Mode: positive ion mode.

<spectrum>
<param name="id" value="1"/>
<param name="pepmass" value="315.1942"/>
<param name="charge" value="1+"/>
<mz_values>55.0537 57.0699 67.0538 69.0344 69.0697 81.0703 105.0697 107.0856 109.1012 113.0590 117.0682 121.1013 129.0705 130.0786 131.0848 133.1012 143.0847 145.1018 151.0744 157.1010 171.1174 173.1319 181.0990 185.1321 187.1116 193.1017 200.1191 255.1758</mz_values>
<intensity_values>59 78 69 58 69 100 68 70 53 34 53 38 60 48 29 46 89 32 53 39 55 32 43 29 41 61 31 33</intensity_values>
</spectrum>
Composition C20H27O3+; not identified further. It comes off at 690 s.
Peak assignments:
- 55.0537: C4H7+
- 57.0699: C4H9+
- 67.0538: C5H7+
- 69.0344: C4H5O+
- 69.0697: C5H9+
- 81.0703: C6H9+
- 105.0697: C8H9+
- 107.0856: C8H11+
- 109.1012: C8H13+
- 113.0590: C6H9O2+
- 129.0705: C10H9+
- 130.0786: C10H10+•
- 131.0848: C10H11+
- 133.1012: C10H13+
- 143.0847: C11H11+
- 145.1018: C11H13+
- 157.1010: C12H13+
- 171.1174: C13H15+
- 173.1319: C13H17+
- 185.1321: C14H17+
- 187.1116: C13H15O+
- 200.1191: C14H16O+•

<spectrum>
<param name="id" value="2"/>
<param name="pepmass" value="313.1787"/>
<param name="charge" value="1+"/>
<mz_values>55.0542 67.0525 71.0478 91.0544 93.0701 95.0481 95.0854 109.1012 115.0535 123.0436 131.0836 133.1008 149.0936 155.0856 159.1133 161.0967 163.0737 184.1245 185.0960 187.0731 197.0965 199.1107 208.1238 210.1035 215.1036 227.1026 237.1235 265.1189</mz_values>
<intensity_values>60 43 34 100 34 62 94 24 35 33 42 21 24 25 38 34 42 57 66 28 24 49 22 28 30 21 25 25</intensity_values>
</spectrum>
Composition C20H25O3+; not identified further. It comes off at 690 s.
Peak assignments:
- 55.0542: C4H7+
- 91.0544: C7H7+
- 93.0701: C7H9+
- 95.0854: C7H11+
- 109.1012: C8H13+
- 115.0535: C9H7+
- 123.0436: C7H7O2+
- 133.1008: C10H13+
- 155.0856: C12H11+
- 161.0967: C11H13O+
- 184.1245: C14H16+•
- 185.0960: C13H13O+
- 197.0965: C14H13O+
- 208.1238: C16H16+•
- 210.1035: C15H14O+•

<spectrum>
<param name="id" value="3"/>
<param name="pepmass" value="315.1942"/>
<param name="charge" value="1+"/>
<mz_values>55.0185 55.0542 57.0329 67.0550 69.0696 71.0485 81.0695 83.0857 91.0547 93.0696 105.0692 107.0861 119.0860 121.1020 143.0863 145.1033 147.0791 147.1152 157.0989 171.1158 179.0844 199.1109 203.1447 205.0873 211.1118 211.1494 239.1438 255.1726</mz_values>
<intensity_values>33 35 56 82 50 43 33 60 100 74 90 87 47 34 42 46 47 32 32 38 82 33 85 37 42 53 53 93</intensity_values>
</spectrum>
Composition C20H27O3+; not identified further. It comes off at 692 s.
Peak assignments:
- 55.0185: C3H3O+
- 55.0542: C4H7+
- 57.0329: C3H5O+
- 67.0550: C5H7+
- 69.0696: C5H9+
- 71.0485: C4H7O+
- 81.0695: C6H9+
- 83.0857: C6H11+
- 91.0547: C7H7+
- 93.0696: C7H9+
- 105.0692: C8H9+
- 107.0861: C8H11+
- 119.0860: C9H11+
- 143.0863: C11H11+
- 199.1109: C14H15O+
- 211.1118: C15H15O+
- 239.1438: C17H19O+

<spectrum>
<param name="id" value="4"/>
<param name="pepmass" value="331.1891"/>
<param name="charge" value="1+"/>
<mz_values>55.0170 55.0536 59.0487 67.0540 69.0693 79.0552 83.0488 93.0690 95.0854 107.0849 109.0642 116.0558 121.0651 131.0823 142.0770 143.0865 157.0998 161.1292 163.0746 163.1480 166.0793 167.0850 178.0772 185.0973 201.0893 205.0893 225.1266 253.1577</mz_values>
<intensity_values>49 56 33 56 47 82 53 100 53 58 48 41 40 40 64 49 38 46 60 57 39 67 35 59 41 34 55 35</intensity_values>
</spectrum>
Composition C20H27O4+; not identified further. It comes off at 692 s.
Peak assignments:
- 55.0170: C3H3O+
- 55.0536: C4H7+
- 59.0487: C3H7O+
- 67.0540: C5H7+
- 69.0693: C5H9+
- 79.0552: C6H7+
- 83.0488: C5H7O+
- 93.0690: C7H9+
- 95.0854: C7H11+
- 107.0849: C8H11+
- 109.0642: C7H9O+
- 121.0651: C8H9O+
- 142.0770: C11H10+•
- 143.0865: C11H11+
- 163.0746: C10H11O2+
- 163.1480: C12H19+
- 167.0850: C13H11+
- 178.0772: C14H10+•
- 225.1266: C16H17O+
- 253.1577: C18H21O+

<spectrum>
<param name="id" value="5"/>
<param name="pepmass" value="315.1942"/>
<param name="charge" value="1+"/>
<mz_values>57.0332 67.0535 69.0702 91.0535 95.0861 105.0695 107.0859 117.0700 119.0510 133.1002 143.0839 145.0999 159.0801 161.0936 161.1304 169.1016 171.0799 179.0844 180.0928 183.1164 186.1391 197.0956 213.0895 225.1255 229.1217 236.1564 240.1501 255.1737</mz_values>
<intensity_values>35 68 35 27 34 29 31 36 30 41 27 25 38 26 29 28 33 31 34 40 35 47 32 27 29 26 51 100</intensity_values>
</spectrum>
Composition C20H27O3+; not identified further. It comes off at 694 s.
Peak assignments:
- 57.0332: C3H5O+
- 67.0535: C5H7+
- 69.0702: C5H9+
- 91.0535: C7H7+
- 95.0861: C7H11+
- 105.0695: C8H9+
- 107.0859: C8H11+
- 117.0700: C9H9+
- 159.0801: C11H11O+
- 169.1016: C13H13+
- 171.0799: C12H11O+
- 180.0928: C14H12+•
- 183.1164: C14H15+
- 197.0956: C14H13O+
- 229.1217: C15H17O2+
- 236.1564: C18H20+•
- 240.1501: C17H20O+•
- 255.1737: C18H23O+
Chance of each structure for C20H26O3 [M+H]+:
- 4-Oxoretinoic acid, CC(C=CC1=C(C)C(=O)CCC1(C)C)=CC=CC(C)=CC(=O)O (0.16)
- not listed (0.84)

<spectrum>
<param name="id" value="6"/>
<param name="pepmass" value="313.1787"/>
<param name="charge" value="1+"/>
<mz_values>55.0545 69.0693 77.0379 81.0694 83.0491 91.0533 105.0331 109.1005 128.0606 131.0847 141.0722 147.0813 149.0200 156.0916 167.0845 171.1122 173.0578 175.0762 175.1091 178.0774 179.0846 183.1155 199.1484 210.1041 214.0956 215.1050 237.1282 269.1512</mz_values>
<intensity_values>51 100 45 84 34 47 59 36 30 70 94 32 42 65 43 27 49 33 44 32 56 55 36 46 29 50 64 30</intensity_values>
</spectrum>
Composition C20H25O3+; not identified further. It comes off at 695 s.
Peak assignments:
- 55.0545: C4H7+
- 69.0693: C5H9+
- 77.0379: C6H5+
- 81.0694: C6H9+
- 83.0491: C5H7O+
- 105.0331: C7H5O+
- 109.1005: C8H13+
- 131.0847: C10H11+
- 147.0813: C10H11O+
- 175.0762: C11H11O2+
- 178.0774: C14H10+•
- 199.1484: C15H19+
- 210.1041: C15H14O+•
- 237.1282: C17H17O+

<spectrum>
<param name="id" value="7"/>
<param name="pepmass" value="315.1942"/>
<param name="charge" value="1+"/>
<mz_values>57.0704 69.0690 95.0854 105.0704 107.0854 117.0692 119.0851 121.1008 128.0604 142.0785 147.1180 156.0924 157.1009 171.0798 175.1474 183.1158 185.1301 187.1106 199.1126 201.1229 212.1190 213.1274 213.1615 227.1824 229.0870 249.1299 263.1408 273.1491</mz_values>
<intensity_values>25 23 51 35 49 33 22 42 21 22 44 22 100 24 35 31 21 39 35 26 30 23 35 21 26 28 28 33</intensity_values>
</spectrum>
Composition C20H27O3+; not identified further. It comes off at 696 s.
Peak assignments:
- 57.0704: C4H9+
- 69.0690: C5H9+
- 95.0854: C7H11+
- 105.0704: C8H9+
- 107.0854: C8H11+
- 117.0692: C9H9+
- 119.0851: C9H11+
- 142.0785: C11H10+•
- 157.1009: C12H13+
- 171.0798: C12H11O+
- 175.1474: C13H19+
- 199.1126: C14H15O+
- 212.1190: C15H16O+•
- 213.1274: C15H17O+
- 229.0870: C14H13O3+
- 273.1491: C17H21O3+

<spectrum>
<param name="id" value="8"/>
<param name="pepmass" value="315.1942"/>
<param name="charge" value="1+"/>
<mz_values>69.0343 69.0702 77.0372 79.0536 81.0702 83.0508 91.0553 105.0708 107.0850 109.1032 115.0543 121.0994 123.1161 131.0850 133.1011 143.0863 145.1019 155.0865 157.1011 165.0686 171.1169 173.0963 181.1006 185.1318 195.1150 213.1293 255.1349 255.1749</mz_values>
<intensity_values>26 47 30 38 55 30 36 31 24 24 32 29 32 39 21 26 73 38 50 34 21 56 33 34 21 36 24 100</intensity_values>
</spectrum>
Composition C20H27O3+; not identified further. It comes off at 698 s.
Peak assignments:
- 69.0343: C4H5O+
- 69.0702: C5H9+
- 79.0536: C6H7+
- 81.0702: C6H9+
- 105.0708: C8H9+
- 107.0850: C8H11+
- 115.0543: C9H7+
- 123.1161: C9H15+
- 131.0850: C10H11+
- 133.1011: C10H13+
- 143.0863: C11H11+
- 145.1019: C11H13+
- 155.0865: C12H11+
- 157.1011: C12H13+
- 171.1169: C13H15+
- 173.0963: C12H13O+
- 181.1006: C14H13+
- 185.1318: C14H17+
- 255.1749: C18H23O+

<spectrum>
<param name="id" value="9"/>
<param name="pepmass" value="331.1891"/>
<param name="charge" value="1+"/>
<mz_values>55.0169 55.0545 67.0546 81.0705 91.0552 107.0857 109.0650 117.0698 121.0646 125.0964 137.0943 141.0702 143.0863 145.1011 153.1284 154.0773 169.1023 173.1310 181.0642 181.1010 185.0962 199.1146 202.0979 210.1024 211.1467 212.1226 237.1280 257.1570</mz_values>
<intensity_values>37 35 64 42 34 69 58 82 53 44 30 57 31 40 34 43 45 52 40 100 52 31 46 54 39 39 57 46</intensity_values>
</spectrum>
Composition C20H27O4+; not identified further. It comes off at 698 s.
Peak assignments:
- 55.0169: C3H3O+
- 55.0545: C4H7+
- 67.0546: C5H7+
- 81.0705: C6H9+
- 91.0552: C7H7+
- 107.0857: C8H11+
- 109.0650: C7H9O+
- 117.0698: C9H9+
- 121.0646: C8H9O+
- 125.0964: C8H13O+
- 141.0702: C11H9+
- 143.0863: C11H11+
- 145.1011: C11H13+
- 153.1284: C10H17O+
- 154.0773: C12H10+•
- 181.0642: C13H9O+
- 181.1010: C14H13+
- 185.0962: C13H13O+
- 237.1280: C17H17O+

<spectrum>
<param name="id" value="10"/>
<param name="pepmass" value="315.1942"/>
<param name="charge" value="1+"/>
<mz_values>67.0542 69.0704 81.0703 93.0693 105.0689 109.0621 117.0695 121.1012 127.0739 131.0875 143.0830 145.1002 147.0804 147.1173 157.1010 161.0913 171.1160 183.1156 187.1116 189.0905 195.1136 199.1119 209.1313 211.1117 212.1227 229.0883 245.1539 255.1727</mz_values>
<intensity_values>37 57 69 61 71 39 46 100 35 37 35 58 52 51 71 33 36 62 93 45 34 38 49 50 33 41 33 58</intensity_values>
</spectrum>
Composition C20H27O3+; not identified further. It comes off at 699 s.
Peak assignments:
- 67.0542: C5H7+
- 69.0704: C5H9+
- 81.0703: C6H9+
- 93.0693: C7H9+
- 117.0695: C9H9+
- 147.0804: C10H11O+
- 147.1173: C11H15+
- 157.1010: C12H13+
- 171.1160: C13H15+
- 187.1116: C13H15O+
- 189.0905: C12H13O2+
- 199.1119: C14H15O+
- 211.1117: C15H15O+
- 245.1539: C16H21O2+

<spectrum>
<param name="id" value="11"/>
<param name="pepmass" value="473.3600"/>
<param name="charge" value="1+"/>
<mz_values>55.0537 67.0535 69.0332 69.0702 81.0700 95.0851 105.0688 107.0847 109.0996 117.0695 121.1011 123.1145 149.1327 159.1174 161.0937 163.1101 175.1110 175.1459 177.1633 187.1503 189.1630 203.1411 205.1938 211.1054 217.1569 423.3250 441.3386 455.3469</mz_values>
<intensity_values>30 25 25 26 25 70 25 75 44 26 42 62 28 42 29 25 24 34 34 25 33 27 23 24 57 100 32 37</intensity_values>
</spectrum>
Composition C30H49O4+; not identified further. It comes off at 699 s.
Peak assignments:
- 55.0537: C4H7+
- 67.0535: C5H7+
- 69.0332: C4H5O+
- 69.0702: C5H9+
- 81.0700: C6H9+
- 95.0851: C7H11+
- 107.0847: C8H11+
- 117.0695: C9H9+
- 149.1327: C11H17+
- 159.1174: C12H15+
- 175.1110: C12H15O+
- 177.1633: C13H21+
- 189.1630: C14H21+
- 423.3250: C29H43O2+

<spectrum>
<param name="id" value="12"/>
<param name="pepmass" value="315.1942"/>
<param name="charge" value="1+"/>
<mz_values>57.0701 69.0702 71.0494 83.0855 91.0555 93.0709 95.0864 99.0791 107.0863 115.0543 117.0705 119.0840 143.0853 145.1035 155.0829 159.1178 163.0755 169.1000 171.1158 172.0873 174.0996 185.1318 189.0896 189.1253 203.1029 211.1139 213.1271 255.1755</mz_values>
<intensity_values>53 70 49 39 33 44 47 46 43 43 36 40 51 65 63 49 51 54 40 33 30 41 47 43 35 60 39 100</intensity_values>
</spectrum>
Composition C20H27O3+; not identified further. It comes off at 700 s.
Peak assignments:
- 57.0701: C4H9+
- 69.0702: C5H9+
- 71.0494: C4H7O+
- 83.0855: C6H11+
- 95.0864: C7H11+
- 107.0863: C8H11+
- 115.0543: C9H7+
- 117.0705: C9H9+
- 143.0853: C11H11+
- 159.1178: C12H15+
- 163.0755: C10H11O2+
- 185.1318: C14H17+
- 213.1271: C15H17O+
- 255.1755: C18H23O+

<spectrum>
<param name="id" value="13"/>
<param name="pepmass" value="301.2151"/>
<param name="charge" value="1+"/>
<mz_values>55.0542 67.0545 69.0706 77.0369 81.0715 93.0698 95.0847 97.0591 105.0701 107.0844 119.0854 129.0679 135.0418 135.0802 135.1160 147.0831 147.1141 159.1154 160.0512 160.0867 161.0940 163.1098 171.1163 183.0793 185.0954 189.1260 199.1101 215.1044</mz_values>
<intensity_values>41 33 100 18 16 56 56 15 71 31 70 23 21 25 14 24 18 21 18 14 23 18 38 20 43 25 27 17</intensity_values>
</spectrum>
Composition C20H29O2+; not identified further. It comes off at 701 s.
Peak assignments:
- 55.0542: C4H7+
- 67.0545: C5H7+
- 69.0706: C5H9+
- 93.0698: C7H9+
- 95.0847: C7H11+
- 105.0701: C8H9+
- 119.0854: C9H11+
- 135.0802: C9H11O+
- 135.1160: C10H15+
- 160.0512: C10H8O2+•
- 171.1163: C13H15+
- 185.0954: C13H13O+

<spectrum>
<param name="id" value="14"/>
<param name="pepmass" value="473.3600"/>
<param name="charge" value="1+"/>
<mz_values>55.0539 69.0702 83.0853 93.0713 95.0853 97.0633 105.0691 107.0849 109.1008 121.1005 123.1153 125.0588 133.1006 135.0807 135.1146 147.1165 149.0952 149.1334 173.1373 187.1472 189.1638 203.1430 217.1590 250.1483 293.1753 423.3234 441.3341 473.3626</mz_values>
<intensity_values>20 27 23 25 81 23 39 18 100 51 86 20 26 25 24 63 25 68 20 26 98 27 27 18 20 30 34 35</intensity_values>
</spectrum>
C30H49O4+; most likely C30H48O4 as [M+H]+. No structure assigned. It comes off at 702 s.
Peak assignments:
- 55.0539: C4H7+
- 69.0702: C5H9+
- 83.0853: C6H11+
- 95.0853: C7H11+
- 105.0691: C8H9+
- 107.0849: C8H11+
- 109.1008: C8H13+
- 125.0588: C7H9O2+
- 133.1006: C10H13+
- 135.0807: C9H11O+
- 147.1165: C11H15+
- 149.0952: C10H13O+
- 149.1334: C11H17+
- 187.1472: C14H19+
- 189.1638: C14H21+
- 203.1430: C14H19O+
- 217.1590: C15H21O+
- 293.1753: C17H25O4+
- 473.3626: precursor
Chance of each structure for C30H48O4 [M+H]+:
- Maslinic acid, CC1(C)CCC2(C(=O)O)CCC3(C)C(=CCC4C5(C)CC(O)C(O)C(C)(C)C5CCC43C)C2C1 (0.16)
- Echinocystic acid, CC1(C)CCC2(C(=O)O)C(O)CC3(C)C(=CCC4C5(C)CCC(O)C(C)(C)C5CCC43C)C2C1 (0.06)
- Corosolic acid, CC1CCC2(C(=O)O)CCC3(C)C(=CCC4C5(C)CC(O)C(O)C(C)(C)C5CCC43C)C2C1C (0.05)
- Triptotriterpenic acid A, CC1(C(=O)O)CC(O)C2(C)CCC3(C)C(=CCC4C5(C)CCC(O)C(C)(C)C5CCC43C)C2C1 (0.04)
- CC1C2C3CCC4C5(C)CCC(O)C(C)(C)C5CCC4(C)C3(C)CCC2(C(=O)O)C=CC1(C)O (0.03)
- not listed (0.66)

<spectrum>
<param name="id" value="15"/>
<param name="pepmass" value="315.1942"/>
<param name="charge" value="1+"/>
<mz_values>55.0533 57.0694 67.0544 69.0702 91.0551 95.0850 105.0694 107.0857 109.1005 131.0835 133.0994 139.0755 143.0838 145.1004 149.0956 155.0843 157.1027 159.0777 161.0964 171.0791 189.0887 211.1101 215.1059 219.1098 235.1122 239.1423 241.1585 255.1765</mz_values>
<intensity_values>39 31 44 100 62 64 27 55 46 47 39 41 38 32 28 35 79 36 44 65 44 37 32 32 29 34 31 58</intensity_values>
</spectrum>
Composition C20H27O3+; not identified further. It comes off at 703 s.
Peak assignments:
- 55.0533: C4H7+
- 57.0694: C4H9+
- 67.0544: C5H7+
- 69.0702: C5H9+
- 91.0551: C7H7+
- 95.0850: C7H11+
- 105.0694: C8H9+
- 107.0857: C8H11+
- 109.1005: C8H13+
- 139.0755: C8H11O2+
- 145.1004: C11H13+
- 149.0956: C10H13O+
- 161.0964: C11H13O+
- 215.1059: C14H15O2+
- 235.1122: C17H15O+
- 239.1423: C17H19O+
- 241.1585: C17H21O+

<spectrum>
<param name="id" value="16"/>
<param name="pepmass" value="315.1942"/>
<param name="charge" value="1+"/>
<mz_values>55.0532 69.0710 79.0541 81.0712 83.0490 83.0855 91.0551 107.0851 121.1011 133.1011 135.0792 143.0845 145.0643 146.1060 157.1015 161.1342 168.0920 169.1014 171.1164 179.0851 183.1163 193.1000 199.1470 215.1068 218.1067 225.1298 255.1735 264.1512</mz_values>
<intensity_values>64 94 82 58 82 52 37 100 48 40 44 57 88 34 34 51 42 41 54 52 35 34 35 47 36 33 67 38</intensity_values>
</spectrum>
Composition C20H27O3+; not identified further. It comes off at 703 s.
Peak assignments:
- 79.0541: C6H7+
- 83.0490: C5H7O+
- 83.0855: C6H11+
- 91.0551: C7H7+
- 107.0851: C8H11+
- 133.1011: C10H13+
- 145.0643: C10H9O+
- 157.1015: C12H13+
- 169.1014: C13H13+
- 171.1164: C13H15+
- 183.1163: C14H15+
- 215.1068: C14H15O2+
- 255.1735: C18H23O+
- 264.1512: C19H20O+•

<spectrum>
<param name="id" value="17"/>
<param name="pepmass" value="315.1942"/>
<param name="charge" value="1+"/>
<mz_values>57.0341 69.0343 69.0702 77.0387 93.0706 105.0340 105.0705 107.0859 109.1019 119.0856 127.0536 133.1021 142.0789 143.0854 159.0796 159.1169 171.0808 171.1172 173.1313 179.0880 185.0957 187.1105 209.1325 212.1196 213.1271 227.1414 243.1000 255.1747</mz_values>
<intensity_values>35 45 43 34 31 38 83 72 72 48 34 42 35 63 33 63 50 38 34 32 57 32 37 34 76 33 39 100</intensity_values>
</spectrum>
Composition C20H27O3+; not identified further. It comes off at 706 s.
Peak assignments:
- 57.0341: C3H5O+
- 69.0343: C4H5O+
- 69.0702: C5H9+
- 77.0387: C6H5+
- 93.0706: C7H9+
- 105.0340: C7H5O+
- 105.0705: C8H9+
- 107.0859: C8H11+
- 109.1019: C8H13+
- 119.0856: C9H11+
- 127.0536: C10H7+
- 133.1021: C10H13+
- 143.0854: C11H11+
- 159.0796: C11H11O+
- 159.1169: C12H15+
- 171.0808: C12H11O+
- 171.1172: C13H15+
- 185.0957: C13H13O+
- 209.1325: C16H17+
- 212.1196: C15H16O+•
- 213.1271: C15H17O+
- 255.1747: C18H23O+

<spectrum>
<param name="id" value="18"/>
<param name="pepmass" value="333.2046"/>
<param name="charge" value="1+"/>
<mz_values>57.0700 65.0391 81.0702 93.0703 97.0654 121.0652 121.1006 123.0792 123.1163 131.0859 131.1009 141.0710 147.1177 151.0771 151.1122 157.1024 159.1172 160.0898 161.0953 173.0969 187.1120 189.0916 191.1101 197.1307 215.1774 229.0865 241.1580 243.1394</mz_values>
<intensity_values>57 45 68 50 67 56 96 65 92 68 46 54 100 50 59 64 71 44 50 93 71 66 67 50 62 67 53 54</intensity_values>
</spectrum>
Composition C20H29O4+; not identified further. It comes off at 707 s.
Peak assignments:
- 57.0700: C4H9+
- 65.0391: C5H5+
- 81.0702: C6H9+
- 93.0703: C7H9+
- 97.0654: C6H9O+
- 121.0652: C8H9O+
- 123.1163: C9H15+
- 131.0859: C10H11+
- 147.1177: C11H15+
- 151.1122: C10H15O+
- 159.1172: C12H15+
- 161.0953: C11H13O+
- 173.0969: C12H13O+
- 187.1120: C13H15O+
- 189.0916: C12H13O2+
- 241.1580: C17H21O+

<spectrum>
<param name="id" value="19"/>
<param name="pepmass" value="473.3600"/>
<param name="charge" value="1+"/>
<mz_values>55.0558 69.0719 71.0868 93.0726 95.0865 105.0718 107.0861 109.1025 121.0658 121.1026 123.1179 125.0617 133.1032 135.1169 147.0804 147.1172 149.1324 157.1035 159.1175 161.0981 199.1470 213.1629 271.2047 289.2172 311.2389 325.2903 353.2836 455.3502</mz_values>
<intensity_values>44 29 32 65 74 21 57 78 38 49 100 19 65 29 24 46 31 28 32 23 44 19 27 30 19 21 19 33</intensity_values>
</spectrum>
Composition C30H49O4+; not identified further. It comes off at 711 s.
Peak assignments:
- 95.0865: C7H11+
- 107.0861: C8H11+
- 121.0658: C8H9O+
- 123.1179: C9H15+
- 135.1169: C10H15+
- 147.0804: C10H11O+
- 147.1172: C11H15+
- 149.1324: C11H17+
- 159.1175: C12H15+
- 213.1629: C16H21+
- 271.2047: C19H27O+
- 289.2172: C19H29O2+
- 325.2903: C24H37+
- 353.2836: C25H37O+
- 455.3502: C30H47O3+

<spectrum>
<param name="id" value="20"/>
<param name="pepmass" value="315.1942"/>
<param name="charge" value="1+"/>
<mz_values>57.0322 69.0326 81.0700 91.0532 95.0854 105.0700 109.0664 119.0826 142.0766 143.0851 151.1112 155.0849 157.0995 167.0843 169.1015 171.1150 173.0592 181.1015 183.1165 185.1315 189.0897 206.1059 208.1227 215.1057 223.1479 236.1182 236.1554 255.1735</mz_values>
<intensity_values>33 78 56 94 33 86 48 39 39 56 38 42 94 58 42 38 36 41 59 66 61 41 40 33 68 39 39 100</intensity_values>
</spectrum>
Composition C20H27O3+; not identified further. It comes off at 715 s.
Peak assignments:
- 69.0326: C4H5O+
- 81.0700: C6H9+
- 95.0854: C7H11+
- 105.0700: C8H9+
- 143.0851: C11H11+
- 151.1112: C10H15O+
- 155.0849: C12H11+
- 169.1015: C13H13+
- 173.0592: C11H9O2+
- 181.1015: C14H13+
- 183.1165: C14H15+
- 223.1479: C17H19+
- 236.1554: C18H20+•
- 255.1735: C18H23O+

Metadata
Species: Sandwithia guyanensis
Acquired on: 6520 Quadrupole Time-of-Flight LC/MS
Preparation in this study: Bark extract fractionated chromatographically; fractions analysed by LC-MS/MS in positive mode on an Agilent 6520 QTOF.
Sample: material: bark; fraction: F6
Project: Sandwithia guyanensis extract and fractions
